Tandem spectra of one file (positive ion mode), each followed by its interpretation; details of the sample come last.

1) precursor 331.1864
    86.0602 [999] (C4H8NO+)
    86.0965 [111] (C5H12N+)
    100.0757 [447] (C5H10NO+)
    101.0598 [169] (C5H9O2+)
    111.0441 [67] (C6H7O2+)
    114.0914 [488] (C6H12NO+)
    128.0706 [54]
    150.0914 [270] (C9H12NO+)
    152.1070 [82] (C9H14NO+)
    178.0863 [498] (C10H12NO2+)
    182.0813 [149] (C9H12NO3+)
    182.1174 [89] (C10H16NO2+)
    196.0969 [156] (C10H14NO3+)
    196.1332 [193] (C11H18NO2+)
    200.0918 [128] (C9H14NO4+)
    200.1282 [101] (C10H18NO3+)
    214.1086 [88]
    214.1437 [228] (C11H20NO3+)
    228.1232 [297] (C11H18NO4+)
    295.1657 [75] (C15H23N2O4+ (2 H2O lost))
    313.1759 [97] (C15H25N2O5+ (H2O lost))
    331.1861 [245] (C15H27N2O6+ (precursor))
Assignment: C15H27N2O6+; most likely C15H26N2O6 as [M+H]+. No structure assigned. Eluted at 3.5 min.

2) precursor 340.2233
    98.0601 [50] (C5H8NO+)
    98.0965 [61] (C6H12N+)
    100.0757 [72] (C5H10NO+)
    110.0601 [50] (C6H8NO+)
    114.0550 [72] (C5H8NO2+)
    114.0914 [122] (C6H12NO+)
    126.0550 [504] (C6H8NO2+)
    128.0706 [100]
    178.1228 [61] (C11H16NO+)
    178.1589 [67] (C12H20N+)
    195.1857 [55] (C12H23N2+)
    196.1333 [999] (C11H18NO2+)
    196.1695 [59] (C12H22NO+)
    210.1126 [70] (C11H16NO3+)
    213.1599 [130] (C11H21N2O2+)
    241.1548 [59] (C12H21N2O3+ (C5H9NO lost))
    305.2228 [62]
    322.1297 [48]
    322.2495 [66]
    323.1972 [405] (C17H27N2O4+ (NH3 lost))
    323.2335 [73]
    340.2192 [250]
Assignment: The ion is C17H30N3O4+. Eluted at 3.5 min.

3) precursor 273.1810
    83.0857 [370] (C6H11+)
    100.1121 [76] (C6H14N+)
    111.0441 [21]
    128.1070 [999] (C7H14NO+)
    145.1336 [133] (C7H17N2O+)
    210.1492 [21]
    227.1756 [129] (C12H23N2O2+ (CH2O2 lost))
    237.1601 [32]
    245.1862 [25]
    255.1705 [756] (C13H23N2O3+ (H2O lost))
    273.1812 [91] (C13H25N2O4+ (precursor))
Assignment: C13H25N2O4+; most likely C13H24N2O4 as [M+H]+. No structure assigned. Eluted at 3.6 min.

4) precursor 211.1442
    82.0653 [22]
    84.0809 [999] (C5H10N+)
    100.0757 [136] (C5H10NO+)
    110.0600 [94] (C6H8NO+)
    111.0440 [80] (C6H7O2+)
    128.0706 [203]
    152.1070 [67] (C9H14NO+ (C2H5NO lost))
    166.1227 [690] (C10H16NO+ (CH3NO lost))
    194.1175 [950] (C11H16NO2+ (NH3 lost))
Assignment: C11H19N2O2+; most likely C11H18N2O2 as [M+H]+. No structure assigned. Eluted at 3.5 min.

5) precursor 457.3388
    83.0857 [30] (C6H11+)
    86.0602 [31] (C4H8NO+)
    100.1121 [465] (C6H14N+)
    114.0550 [85] (C5H8NO2+)
    117.1387 [29] (C6H17N2+)
    128.0707 [29]
    182.1540 [31] (C11H20NO+)
    195.1492 [44] (C11H19N2O+)
    196.1333 [219] (C11H18NO2+)
    209.1650 [167] (C12H21N2O+)
    210.1490 [141] (C12H20NO2+)
    213.1600 [34] (C11H21N2O2+)
    214.1439 [18]
    226.1916 [19] (C12H24N3O+)
    227.1756 [64] (C12H23N2O2+)
    231.1705 [38] (C11H23N2O3+)
    322.2128 [28]
    323.1970 [45]
    343.3069 [100] (C18H39N4O2+)
    421.3180 [52] (C23H41N4O3+ (2 H2O lost))
    439.3297 [100]
    457.3392 [999] (C23H45N4O5+ (precursor))
Assignment: C23H45N4O5+; most likely C23H44N4O5 as [M+H]+. No structure assigned. Eluted at 3.5 min.

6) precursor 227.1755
    83.0857 [53] (C6H11+)
    100.1121 [999] (C6H14N+)
    209.1649 [291] (C12H21N2O+ (H2O lost))
    227.1755 [447] (C12H23N2O2+ (precursor))
Assignment: The ion is C12H23N2O2+. May be an in-source fragment. Eluted at 3.6 min.

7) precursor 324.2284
    82.0653 [103] (C5H8N+)
    98.0601 [23]
    98.0965 [31]
    100.0757 [37]
    110.0601 [744] (C6H8NO+)
    111.0440 [24]
    112.0757 [24]
    114.0914 [49] (C6H12NO+)
    128.0707 [38]
    138.1277 [31]
    180.1055 [25]
    180.1383 [999] (C11H18NO+)
    197.1649 [153] (C11H21N2O+)
    241.1547 [28]
    307.2017 [476] (C17H27N2O3+ (NH3 lost))
    324.2258 [211] (C17H30N3O3+ (precursor))
Assignment: The ion is C17H30N3O3+. Eluted at 3.5 min.

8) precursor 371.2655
    89.0598 [378]
    100.0757 [70] (C5H10NO+)
    100.1121 [170] (C6H14N+)
    111.0441 [89] (C6H7O2+)
    126.0914 [63] (C7H12NO+)
    128.0706 [188]
    133.0860 [208]
    140.0706 [50] (C7H10NO2+)
    182.1540 [223] (C11H20NO+)
    209.1651 [96] (C12H21N2O+)
    210.1490 [999] (C12H20NO2+)
    226.1439 [114] (C12H20NO3+)
    227.1478 [196]
    227.1759 [228] (C12H23N2O2+)
    228.1596 [71] (C12H22NO3+)
    244.1746 [52]
    244.2027 [171] (C12H26N3O2+)
    336.2292 [75] (C18H30N3O3+ (H2O + NH3 lost))
    337.2124 [279]
    354.2076 [86]
    354.2408 [294]
    371.2699 [212] (C18H35N4O4+ (precursor))
Assignment: C18H35N4O4+; most likely C18H34N4O4 as [M+H]+. No structure assigned. Eluted at 3.6 min.
Possible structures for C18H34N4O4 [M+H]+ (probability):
N'-[6-[(6-amino-6-oxohexanoyl)amino]hexyl]hexanediamide, NC(=O)CCCCC(=O)NCCCCCCNC(=O)CCCCC(N)=O 0.49
something else 0.51

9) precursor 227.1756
    83.0856 [41] (C6H11+)
    86.0601 [44] (C4H8NO+)
    96.0807 [174] (C6H10N+)
    97.0648 [39]
    98.0601 [28]
    100.1120 [999] (C6H14N+)
    114.0549 [193] (C5H8NO2+)
    126.0549 [41] (C6H8NO2+)
    182.1176 [117] (C10H16NO2+ (C2H7N lost))
    192.1018 [35]
    209.1648 [283] (C12H21N2O+ (H2O lost))
    210.1124 [231]
    227.1754 [415] (C12H23N2O2+ (precursor))
Assignment: The ion is C12H23N2O2+. Eluted at 3.5 min.

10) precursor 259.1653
    100.0757 [999] (C5H10NO+)
    111.0441 [64] (C6H7O2+)
    114.0914 [35]
    115.0754 [239] (C6H11O2+)
    128.0706 [118]
    132.1019 [64] (C6H14NO2+)
    164.1071 [148] (C10H14NO+ (C2H9NO3 lost))
    166.1227 [55] (C10H16NO+ (C2H7NO3 lost))
    192.1019 [501] (C11H14NO2+ (CH9NO2 lost))
    210.1125 [275] (C11H16NO3+ (CH7NO lost))
    214.1438 [153] (C11H20NO3+ (CH3NO lost))
    242.1387 [466] (C12H20NO4+ (NH3 lost))
    259.1653 [103] (C12H23N2O4+ (precursor))
Assignment: C12H23N2O4+; most likely C12H22N2O4 as [M+H]+. No structure assigned. Eluted at 3.5 min.

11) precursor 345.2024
    86.0602 [469] (C4H8NO+)
    96.0808 [25]
    100.0757 [999] (C5H10NO+)
    101.0597 [57] (C5H9O2+)
    111.0441 [31]
    114.0914 [786] (C6H12NO+)
    150.0914 [52] (C9H12NO+)
    178.0863 [87] (C10H12NO2+)
    192.1019 [48]
    196.0968 [33]
    200.1283 [39]
    210.1127 [26]
    214.1078 [46] (C10H16NO4+)
    214.1434 [31]
    224.1282 [30]
    228.1234 [90] (C11H18NO4+)
    242.1387 [99] (C12H20NO4+)
    327.1919 [23]
    345.2027 [267] (C16H29N2O6+ (precursor))
Assignment: C16H29N2O6+; most likely C16H28N2O6 as [M+H]+. No structure assigned. Class: Carboxylic acids and derivatives. Eluted at 3.5 min.
Possible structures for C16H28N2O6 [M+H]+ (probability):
O=C(O)CCCNC(=O)CCCCCCC(=O)NCCCC(=O)O 0.15
O=C(O)CCCCCNC(=O)CCCCC(=O)NCCCC(=O)O (in silico) 0.14
something else 0.71

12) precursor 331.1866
    86.0601 [999] (C4H8NO+)
    87.0441 [28]
    100.0393 [30]
    100.0757 [77] (C5H10NO+)
    101.0597 [148] (C5H9O2+)
    111.0441 [29]
    114.0913 [76] (C6H12NO+)
    118.0862 [24]
    150.0914 [274] (C9H12NO+)
    152.1070 [84] (C9H14NO+)
    178.0862 [515] (C10H12NO2+)
    182.1175 [48] (C10H16NO2+)
    186.1125 [30]
    196.0968 [164] (C10H14NO3+)
    196.1331 [42] (C11H18NO2+)
    200.1281 [73] (C10H18NO3+)
    214.1075 [91] (C10H16NO4+)
    214.1420 [21]
    228.1232 [281] (C11H18NO4+)
    295.1655 [41] (C15H23N2O4+ (2 H2O lost))
    313.1761 [45] (C15H25N2O5+ (H2O lost))
    331.1872 [198] (C15H27N2O6+ (precursor))
Assignment: C15H27N2O6+; most likely C15H26N2O6 as [M+H]+. No structure assigned. Eluted at 3.6 min.
Possible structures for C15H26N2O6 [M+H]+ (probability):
O=C(O)CCCNC(=O)CCCCCC(=O)NCCCC(=O)O 0.10
something else 0.90

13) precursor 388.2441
    87.0442 [44] (C4H7O2+)
    89.0598 [999] (C4H9O2+)
    100.1121 [101] (C6H14N+)
    114.0914 [38]
    126.0914 [33]
    133.0860 [700] (C6H13O3+)
    156.0656 [33]
    177.1122 [191] (C8H17O4+)
    180.1383 [68] (C11H18NO+)
    198.1489 [65] (C11H20NO2+)
    208.1333 [55] (C12H18NO2+)
    210.1489 [43] (C12H20NO2+)
    226.1439 [163] (C12H20NO3+)
    243.1702 [45] (C12H23N2O3+)
    245.1861 [56] (C12H25N2O3+)
    283.1752 [35]
    307.2016 [46] (C17H27N2O3+ (CH7NO3 lost))
    325.2119 [36]
    353.2071 [143] (C18H29N2O5+ (H2O + NH3 lost))
    370.2334 [141] (C18H32N3O5+ (H2O lost))
    371.2272 [259]
    388.2481 [60] (C18H34N3O6+ (precursor))
Assignment: C18H34N3O6+ fits the precursor and fragments; [M+H]+ of C18H33N3O6. Structure not assigned. Eluted at 3.5 min.

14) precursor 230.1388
    82.0653 [39]
    83.0493 [24]
    84.0809 [85] (C5H10N+)
    85.0649 [222] (C5H9O+)
    98.0601 [39]
    100.0757 [254] (C5H10NO+)
    101.0597 [66] (C5H9O2+)
    102.0914 [95] (C5H12NO+)
    110.0601 [28]
    111.0441 [260] (C6H7O2+)
    114.0914 [139] (C6H12NO+)
    128.0706 [999]
    129.0546 [43] (C6H9O3+)
    149.0962 [46] (C10H13O+ (CH7NO3 lost))
    152.1071 [214] (C9H14NO+ (C2H6O3 lost))
    166.1227 [23]
    176.1070 [78] (C11H14NO+ (3 H2O lost))
    184.1333 [86] (C10H18NO2+ (CH2O2 lost))
    194.1176 [263] (C11H16NO2+ (2 H2O lost))
    195.1019 [27]
    212.1282 [440] (C11H18NO3+ (H2O lost))
    230.1385 [60] (C11H20NO4+ (precursor))
Assignment: C11H20NO4+; most likely C11H19NO4 as [M+H]+. No structure assigned. Eluted at 3.5 min.

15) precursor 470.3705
    83.0857 [20] (C6H11+)
    100.0757 [17] (C5H10NO+)
    100.1121 [318] (C6H14N+)
    111.0441 [20] (C6H7O2+)
    128.0706 [36]
    139.0866 [14] (C7H11N2O+)
    182.1540 [49] (C11H20NO+)
    209.1650 [190] (C12H21N2O+)
    210.1490 [235] (C12H20NO2+)
    226.1916 [33] (C12H24N3O+)
    227.1756 [67] (C12H23N2O2+)
    228.1598 [17] (C12H22NO3+)
    244.2021 [61] (C12H26N3O2+)
    326.2803 [37] (C18H36N3O2+)
    336.2284 [29]
    337.2120 [23]
    343.3070 [67] (C18H39N4O2+)
    354.2393 [15] (C18H32N3O4+)
    435.3332 [33] (C24H43N4O3+ (H2O + NH3 lost))
    452.3606 [32] (C24H46N5O3+ (H2O lost))
    453.3442 [106] (C24H45N4O4+ (NH3 lost))
    470.3707 [999] (C24H48N5O4+ (precursor))
Assignment: C24H48N5O4+; most likely C24H47N5O4 as [M+H]+. No structure assigned. Eluted at 3.5 min.

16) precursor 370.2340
    83.0857 [51] (C6H11+)
    98.0965 [70] (C6H12N+)
    100.0757 [31]
    100.1121 [144] (C6H14N+)
    101.0597 [71] (C5H9O2+)
    111.0440 [31]
    126.0914 [250] (C7H12NO+)
    128.0706 [52]
    144.0656 [99] (C6H10NO3+)
    156.0656 [140] (C7H10NO3+)
    180.1383 [38]
    208.1333 [88] (C12H18NO2+)
    210.1489 [59] (C12H20NO2+)
    225.1599 [32]
    226.1439 [999] (C12H20NO3+)
    228.1595 [32]
    243.1704 [237] (C12H23N2O3+)
    335.1136 [45]
    335.1968 [29]
    353.1240 [33]
    353.2071 [574] (C18H29N2O5+ (NH3 lost))
    370.2341 [200] (C18H32N3O5+ (precursor))
Assignment: The ion is C18H32N3O5+. Eluted at 3.6 min.

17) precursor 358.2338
    83.0857 [51] (C6H11+)
    86.0602 [87] (C4H8NO+)
    98.0601 [45] (C5H8NO+)
    100.0757 [46] (C5H10NO+)
    100.1121 [130] (C6H14N+)
    111.0441 [52] (C6H7O2+)
    114.0550 [441] (C5H8NO2+)
    126.0550 [81] (C6H8NO2+)
    128.0706 [81]
    168.1384 [84] (C10H18NO+)
    182.1540 [114] (C11H20NO+)
    196.1332 [999] (C11H18NO2+)
    210.1489 [287] (C12H20NO2+)
    213.1598 [130] (C11H21N2O2+)
    214.1438 [88] (C11H20NO3+)
    228.1596 [38]
    231.1704 [101] (C11H23N2O3+)
    295.2017 [42] (C16H27N2O3+ (CH5NO2 lost))
    323.1967 [527] (C17H27N2O4+ (H2O + NH3 lost))
    340.2233 [141] (C17H30N3O4+ (H2O lost))
    341.2072 [162] (C17H29N2O5+ (NH3 lost))
    358.2338 [139] (C17H32N3O5+ (precursor))
Assignment: C17H32N3O5+; most likely C17H31N3O5 as [M+H]+. No structure assigned. Eluted at 3.6 min.

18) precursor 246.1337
    83.0493 [40]
    86.0601 [999] (C4H8NO+)
    87.0441 [31]
    100.0757 [108] (C5H10NO+)
    101.0597 [73] (C5H9O2+)
    104.0706 [52] (C4H10NO2+)
    111.0441 [183] (C6H7O2+)
    114.0914 [90] (C6H12NO+)
    115.0754 [101] (C6H11O2+)
    129.0546 [87] (C6H9O3+)
    143.0703 [78] (C7H11O3+)
    150.0914 [136] (C9H12NO+ (C2H8O4 lost))
    152.1071 [41] (C9H14NO+ (C2H6O4 lost))
    161.0809 [63] (C7H13O4+ (C4H7NO lost))
    168.1019 [31]
    178.0863 [244] (C10H12NO2+ (CH8O3 lost))
    184.1332 [102] (C10H18NO2+ (CH2O3 lost))
    186.1125 [53] (C9H16NO3+ (C2H4O2 lost))
    196.0968 [115] (C10H14NO3+ (CH6O2 lost))
    214.1074 [98] (C10H16NO4+ (CH4O lost))
    228.1235 [55] (C11H18NO4+ (H2O lost))
    246.1300 [68]
Assignment: C11H20NO5+; most likely C11H19NO5 as [M+H]+. No structure assigned. Eluted at 3.6 min.
Possible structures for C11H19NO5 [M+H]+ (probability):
O=C(O)CCCCCC(=O)NCCCC(=O)O (in silico) 0.20
something else 0.80

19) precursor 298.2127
    83.0857 [51] (C6H11+)
    84.0446 [241] (C4H6NO+)
    87.0442 [42] (C4H7O2+)
    100.0758 [39]
    100.1121 [229] (C6H14N+)
    111.0441 [31]
    128.0707 [53]
    154.1227 [999] (C9H16NO+)
    171.1493 [169] (C9H19N2O+)
    182.1541 [30]
    210.1490 [146] (C12H20NO2+ (C3H8N2O lost))
    228.1597 [92] (C12H22NO3+ (C3H6N2 lost))
    253.1913 [26]
    281.1862 [484] (C15H25N2O3+ (NH3 lost))
    298.2122 [153] (C15H28N3O3+ (precursor))
Assignment: C15H28N3O3+; most likely C15H27N3O3 as [M+H]+. No structure assigned. Eluted at 3.6 min.

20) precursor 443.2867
    100.1121 [321] (C6H14N+)
    111.0441 [87] (C6H7O2+)
    128.0706 [158]
    140.0707 [54] (C7H10NO2+)
    182.0813 [293] (C9H12NO3+)
    182.1176 [52] (C10H16NO2+)
    182.1540 [213] (C11H20NO+)
    200.0918 [186] (C9H14NO4+)
    209.1650 [153] (C12H21N2O+)
    210.1490 [999] (C12H20NO2+)
    227.1756 [183] (C12H23N2O2+)
    228.1596 [101] (C12H22NO3+)
    244.2022 [192] (C12H26N3O2+)
    281.1861 [66] (C15H25N2O3+)
    299.1968 [141] (C15H27N2O4+)
    316.2234 [153] (C15H30N3O4+)
    337.2124 [215] (C18H29N2O4+)
    343.3071 [103] (C18H39N4O2+ (C3O4 lost))
    354.2390 [123] (C18H32N3O4+ (C3H7NO2 lost))
    408.2489 [74] (C21H34N3O5+ (H2O + NH3 lost))
    425.2735 [132]
    426.2597 [294] (C21H36N3O6+ (NH3 lost))
Assignment: C21H39N4O6+; most likely C21H38N4O6 as [M+H]+. No structure assigned. Eluted at 3.5 min.

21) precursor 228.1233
    79.0545 [128] (C6H7+)
    82.0653 [308] (C5H8N+)
    83.0493 [106] (C5H7O+)
    84.0809 [185] (C5H10N+)
    86.0602 [819] (C4H8NO+)
    100.0757 [986] (C5H10NO+)
    100.1121 [623] (C6H14N+)
    101.0597 [433] (C5H9O2+)
    101.1154 [530]
    110.0601 [183] (C6H8NO+)
    111.0441 [292] (C6H7O2+)
    112.0757 [679] (C6H10NO+)
    114.0550 [107] (C5H8NO2+)
    150.0914 [661] (C9H12NO+ (C2H6O3 lost))
    152.1071 [118] (C9H14NO+ (C2H4O3 lost))
    178.0863 [561] (C10H12NO2+ (CH6O2 lost))
    182.1177 [433] (C10H16NO2+ (CH2O2 lost))
    192.1018 [159] (C11H14NO2+ (2 H2O lost))
    200.1282 [187] (C10H18NO3+ (CO lost))
    210.1126 [999] (C11H16NO3+ (H2O lost))
    210.1679 [318]
    228.1231 [647] (C11H18NO4+ (precursor))
Assignment: The ion is C11H18NO4+. Eluted at 3.5 min.

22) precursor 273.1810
    83.0857 [94] (C6H11+)
    86.0601 [145] (C4H8NO+)
    87.0442 [29]
    100.0757 [22]
    100.1121 [397] (C6H14N+)
    114.0550 [149] (C5H8NO2+)
    114.0913 [39]
    126.0550 [33]
    128.0706 [44]
    128.1070 [104] (C7H14NO+)
    142.1227 [687] (C8H16NO+)
    159.1493 [181] (C8H19N2O+)
    168.1383 [24]
    170.1176 [162] (C9H16NO2+)
    178.0862 [22]
    196.1332 [288] (C11H18NO2+ (C2H7NO2 lost))
    213.1598 [717] (C11H21N2O2+ (C2H4O2 lost))
    214.1437 [52] (C11H20NO3+ (C2H5NO lost))
    227.1755 [27]
    241.1547 [45] (C12H21N2O3+ (CH4O lost))
    255.1704 [999] (C13H23N2O3+ (H2O lost))
    273.1809 [162] (C13H25N2O4+ (precursor))
Assignment: C13H25N2O4+; most likely C13H24N2O4 as [M+H]+. No structure assigned. Eluted at 3.5 min.
Possible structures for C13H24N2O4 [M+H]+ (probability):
CC(=O)NCCCCCCNC(=O)CCCC(=O)O (in silico) 0.10
something else 0.90

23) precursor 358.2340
    83.0857 [51] (C6H11+)
    86.0601 [104] (C4H8NO+)
    98.0601 [45] (C5H8NO+)
    100.0757 [116] (C5H10NO+)
    100.1121 [221] (C6H14N+)
    111.0441 [54] (C6H7O2+)
    114.0550 [431] (C5H8NO2+)
    126.0550 [77] (C6H8NO2+)
    128.0706 [86]
    168.1384 [85] (C10H18NO+)
    182.1540 [113] (C11H20NO+)
    196.1332 [999] (C11H18NO2+)
    209.1650 [43] (C12H21N2O+)
    210.1489 [278] (C12H20NO2+)
    213.1598 [127] (C11H21N2O2+)
    214.1438 [91] (C11H20NO3+)
    227.1755 [49] (C12H23N2O2+)
    231.1705 [97] (C11H23N2O3+)
    323.1967 [524] (C17H27N2O4+ (H2O + NH3 lost))
    340.2233 [141] (C17H30N3O4+ (H2O lost))
    341.2073 [154] (C17H29N2O5+ (NH3 lost))
    358.2331 [124] (C17H32N3O5+ (precursor))
Assignment: C17H32N3O5+; most likely C17H31N3O5 as [M+H]+. No structure assigned. Eluted at 3.5 min.

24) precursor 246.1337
    83.0493 [29]
    86.0601 [999] (C4H8NO+)
    100.0757 [102] (C5H10NO+)
    101.0597 [310] (C5H9O2+)
    111.0440 [98] (C6H7O2+)
    118.0862 [57] (C5H12NO2+)
    129.0546 [50] (C6H9O3+)
    150.0914 [395] (C9H12NO+ (C2H8O4 lost))
    152.1070 [117] (C9H14NO+ (C2H6O4 lost))
    168.1019 [32]
    178.0862 [708] (C10H12NO2+ (CH8O3 lost))
    196.0968 [197] (C10H14NO3+ (CH6O2 lost))
    200.1280 [118] (C10H18NO3+ (CH2O2 lost))
    214.1075 [26]
    228.1231 [272] (C11H18NO4+ (H2O lost))
Assignment: C11H20NO5+; most likely C11H19NO5 as [M+H]+. No structure assigned. Class: Carboxylic acids and derivatives. Eluted at 3.5 min.
Possible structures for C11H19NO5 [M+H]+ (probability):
6-[(4-methoxy-4-oxobutyl)amino]-6-oxohexanoic acid, COC(=O)CCCNC(=O)CCCCC(=O)O 0.17
something else 0.83

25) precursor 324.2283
    82.0653 [109] (C5H8N+)
    98.0601 [23]
    98.0965 [33]
    100.0757 [29]
    110.0601 [735] (C6H8NO+)
    112.0757 [23]
    128.0706 [32]
    138.1277 [30]
    180.1383 [999] (C11H18NO+)
    197.1649 [158] (C11H21N2O+)
    307.2017 [466] (C17H27N2O3+ (NH3 lost))
    324.2278 [202] (C17H30N3O3+ (precursor))
Assignment: The ion is C17H30N3O3+. Eluted at 3.6 min.

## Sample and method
Source given for the study: environmental samples
Instrument: Q Exactive
Study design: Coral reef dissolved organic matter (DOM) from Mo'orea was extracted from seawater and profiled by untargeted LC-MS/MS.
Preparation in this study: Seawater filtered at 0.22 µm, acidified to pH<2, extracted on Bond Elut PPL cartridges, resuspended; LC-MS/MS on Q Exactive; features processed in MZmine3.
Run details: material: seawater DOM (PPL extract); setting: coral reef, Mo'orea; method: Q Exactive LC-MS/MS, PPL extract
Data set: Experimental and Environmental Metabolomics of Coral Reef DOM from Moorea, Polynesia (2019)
